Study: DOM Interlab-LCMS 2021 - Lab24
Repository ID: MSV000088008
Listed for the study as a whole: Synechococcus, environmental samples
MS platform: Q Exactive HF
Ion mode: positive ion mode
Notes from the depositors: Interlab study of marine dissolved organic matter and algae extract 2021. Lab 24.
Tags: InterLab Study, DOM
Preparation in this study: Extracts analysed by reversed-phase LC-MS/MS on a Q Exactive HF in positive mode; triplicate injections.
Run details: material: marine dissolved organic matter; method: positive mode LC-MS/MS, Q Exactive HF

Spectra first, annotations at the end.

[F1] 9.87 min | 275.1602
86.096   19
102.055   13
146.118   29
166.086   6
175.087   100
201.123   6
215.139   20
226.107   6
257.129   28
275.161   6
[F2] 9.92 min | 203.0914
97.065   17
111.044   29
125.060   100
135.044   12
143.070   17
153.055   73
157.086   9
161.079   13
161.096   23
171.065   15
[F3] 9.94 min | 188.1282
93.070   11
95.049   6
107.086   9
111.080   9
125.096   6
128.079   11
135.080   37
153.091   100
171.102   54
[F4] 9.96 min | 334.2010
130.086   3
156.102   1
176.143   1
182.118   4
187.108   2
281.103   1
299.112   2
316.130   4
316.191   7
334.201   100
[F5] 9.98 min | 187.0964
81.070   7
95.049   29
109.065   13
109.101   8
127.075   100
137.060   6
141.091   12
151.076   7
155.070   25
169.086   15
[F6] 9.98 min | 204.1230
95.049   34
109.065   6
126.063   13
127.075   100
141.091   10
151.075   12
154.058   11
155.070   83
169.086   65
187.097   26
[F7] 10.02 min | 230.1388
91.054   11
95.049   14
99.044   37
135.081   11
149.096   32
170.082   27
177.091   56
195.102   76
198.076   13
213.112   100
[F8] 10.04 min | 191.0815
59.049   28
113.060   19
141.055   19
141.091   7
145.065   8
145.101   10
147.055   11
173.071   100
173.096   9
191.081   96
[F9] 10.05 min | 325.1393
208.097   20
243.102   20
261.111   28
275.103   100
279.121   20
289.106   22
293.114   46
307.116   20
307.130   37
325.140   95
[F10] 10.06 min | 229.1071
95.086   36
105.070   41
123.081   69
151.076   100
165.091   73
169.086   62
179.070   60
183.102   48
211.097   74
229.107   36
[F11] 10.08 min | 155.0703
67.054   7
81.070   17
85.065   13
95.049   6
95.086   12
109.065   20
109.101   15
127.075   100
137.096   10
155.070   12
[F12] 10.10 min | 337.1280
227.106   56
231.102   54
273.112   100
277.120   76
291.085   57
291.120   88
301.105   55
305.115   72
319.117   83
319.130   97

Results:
F1 (275.1602): C12H23N2O5+; most likely C12H22N2O5 as [M+H]+. No structure assigned.
Annotated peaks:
  m/z 275.161 C12H23N2O5+ (precursor)
  m/z 226.107 C11H16NO4+
  m/z 215.139 C10H19N2O3+
  m/z 201.123 C9H17N2O3+
  m/z 175.087 C10H11N2O+
  m/z 166.086 C9H12NO2+
  m/z 146.118 C7H16NO2+
  m/z 102.055 C4H8NO2+
  m/z 86.096 C5H12N+
F2 (203.0914): C9H15O5+; most likely C9H14O5 as [M+H]+. No structure assigned.
Annotated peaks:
  m/z 171.065 C8H11O4+
  m/z 157.086 C8H13O3+
  m/z 153.055 C8H9O3+
  m/z 143.070 C7H11O3+
  m/z 135.044 C8H7O2+
  m/z 125.060 C7H9O2+
  m/z 111.044 C6H7O2+
  m/z 97.065 C6H9O+
F3 (188.1282): C9H18NO3+; most likely C9H14O3 as [M+NH4]+. No structure assigned. Estimated probability 0.95.
Possible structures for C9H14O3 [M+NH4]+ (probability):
  5-(4-oxopentyl)oxolan-2-one, CC(=O)CCCC1CCC(=O)O1 0.22
  6-(3-oxobutyl)oxan-2-one, CC(=O)CCC1CCCC(=O)O1 0.04
  something else 0.74
Annotated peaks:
  m/z 171.102 C9H15O3+
  m/z 153.091 C9H13O2+
  m/z 135.080 C9H11O+
  m/z 125.096 C8H13O+
  m/z 111.080 C7H11O+
  m/z 107.086 C8H11+
  m/z 95.049 C6H7O+
  m/z 93.070 C7H9+
F4 (334.2010): Composition C19H28NO4+; not identified further.
Annotated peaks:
  m/z 334.201 C19H28NO4+ (precursor)
  m/z 316.191 C19H26NO3+
  m/z 182.118 C10H16NO2+
  m/z 176.143 C12H18N+
  m/z 156.102 C8H14NO2+
  m/z 130.086 C6H12NO2+
F5 (187.0964): Composition C9H15O4+; not identified further.
Annotated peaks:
  m/z 169.086 C9H13O3+
  m/z 155.070 C8H11O3+
  m/z 151.076 C9H11O2+
  m/z 141.091 C8H13O2+
  m/z 137.060 C8H9O2+
  m/z 127.075 C7H11O2+
  m/z 109.101 C8H13+
  m/z 109.065 C7H9O+
  m/z 95.049 C6H7O+
  m/z 81.070 C6H9+
F6 (204.1230): Composition C9H18NO4+; not identified further.
Annotated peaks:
  m/z 187.097 C9H15O4+
  m/z 169.086 C9H13O3+
  m/z 155.070 C8H11O3+
  m/z 151.075 C9H11O2+
  m/z 141.091 C8H13O2+
  m/z 127.075 C7H11O2+
  m/z 109.065 C7H9O+
  m/z 95.049 C6H7O+
F7 (230.1388): Composition C11H20NO4+; not identified further.
Annotated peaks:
  m/z 213.112 C11H17O4+
  m/z 195.102 C11H15O3+
  m/z 177.091 C11H13O2+
  m/z 170.082 C8H12NO3+
  m/z 149.096 C10H13O+
  m/z 135.081 C9H11O+
  m/z 99.044 C5H7O2+
  m/z 95.049 C6H7O+
  m/z 91.054 C7H7+
F8 (191.0815): Composition C10H11N2O2+; not identified further.
Annotated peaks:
  m/z 191.081 C10H11N2O2+ (precursor)
  m/z 173.071 C10H9N2O+
  m/z 147.055 C8H7N2O+
  m/z 113.060 C6H9O2+
  m/z 59.049 C3H7O+
F9 (325.1393): Best ion formula, uncertain: C15H21N2O6+. Estimated probability 0.59.
Annotated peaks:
  m/z 325.140 C15H21N2O6+ (precursor)
  m/z 307.130 C15H19N2O5+
  m/z 293.114 C14H17N2O5+
  m/z 275.103 C14H15N2O4+
  m/z 208.097 C11H14NO3+
F10 (229.1071): C11H17O5+; most likely C11H16O5 as [M+H]+. No structure assigned.
Annotated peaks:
  m/z 229.107 C11H17O5+ (precursor)
  m/z 211.097 C11H15O4+
  m/z 183.102 C10H15O3+
  m/z 179.070 C10H11O3+
  m/z 169.086 C9H13O3+
  m/z 165.091 C10H13O2+
  m/z 151.076 C9H11O2+
  m/z 123.081 C8H11O+
  m/z 105.070 C8H9+
  m/z 95.086 C7H11+
F11 (155.0703): Composition C8H11O3+; not identified further. May be an in-source fragment.
Annotated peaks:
  m/z 155.070 C8H11O3+ (precursor)
  m/z 127.075 C7H11O2+
  m/z 109.065 C7H9O+
  m/z 95.049 C6H7O+
  m/z 85.065 C5H9O+
  m/z 81.070 C6H9+
  m/z 67.054 C5H7+
F12 (337.1280): Composition C17H21O7+; not identified further. Estimated probability 0.99.
Annotated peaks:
  m/z 273.112 C16H17O4+
  m/z 231.102 C14H15O3+
  m/z 227.106 C15H15O2+
